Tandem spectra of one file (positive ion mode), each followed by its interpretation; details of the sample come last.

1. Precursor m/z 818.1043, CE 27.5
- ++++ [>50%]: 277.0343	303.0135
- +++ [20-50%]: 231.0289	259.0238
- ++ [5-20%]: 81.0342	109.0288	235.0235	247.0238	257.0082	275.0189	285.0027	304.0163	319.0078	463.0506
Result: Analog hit: Pedunculagin | O=CC1OC(=O)c2cc(O)c(O)c(O)c2-c2c(cc(O)c(O)c2O)C(=O)OC1C1OC(=O)c2cc(O)c(O)c(O)c2-c2c(cc(O)c(O)c2O)C(=O)OCC1O | [M+NH4]+ | delta +15.9949 | +O. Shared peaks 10, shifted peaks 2. Formula C34H24O23, [M+NH4]+. Treat the relationship as a lead only.

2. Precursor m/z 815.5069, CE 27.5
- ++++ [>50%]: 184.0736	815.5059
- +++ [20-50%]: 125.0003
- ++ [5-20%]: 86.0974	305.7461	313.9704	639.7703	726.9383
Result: No confident match or formula.

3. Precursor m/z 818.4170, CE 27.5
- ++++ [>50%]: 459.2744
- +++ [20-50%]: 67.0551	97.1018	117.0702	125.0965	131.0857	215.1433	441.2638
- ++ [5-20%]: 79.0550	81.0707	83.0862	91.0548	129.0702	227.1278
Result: Ion C39H64NO17+, likely [M+NH4]+ of C39H60O17; structure open.

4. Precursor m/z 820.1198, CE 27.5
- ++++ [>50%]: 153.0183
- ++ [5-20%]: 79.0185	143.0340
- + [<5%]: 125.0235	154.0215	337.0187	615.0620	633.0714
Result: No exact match. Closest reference: [(2R,3S,4S,5R,6S)-4-hydroxy-3,5,6-tris[(3,4,5-trihydroxybenzoyl)oxy]oxan-2-yl]methyl 3,4,5-trihydroxybenzoate, O=C(OCC1OC(OC(=O)c2cc(O)c(O)c(O)c2)C(OC(=O)c2cc(O)c(O)c(O)c2)C(O)C1OC(=O)c1cc(O)c(O)c(O)c1)c1cc(O)c(O)c(O)c1 ([M+NH4]+ 806.1410), shifted by +13.9793 (+O -H2). 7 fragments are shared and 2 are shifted. That gives C34H26O23 ([M+NH4]+). Most simply CH2 oxidized to a carbonyl, position undetermined. Treat the relationship as a lead only.

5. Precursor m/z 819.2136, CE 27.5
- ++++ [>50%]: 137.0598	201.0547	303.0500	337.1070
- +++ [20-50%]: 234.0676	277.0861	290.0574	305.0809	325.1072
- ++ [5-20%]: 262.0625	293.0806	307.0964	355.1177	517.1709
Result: Unassigned.

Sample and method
Source given for the study: Persicaria chinensis
Instrument: Q Exactive
Dataset: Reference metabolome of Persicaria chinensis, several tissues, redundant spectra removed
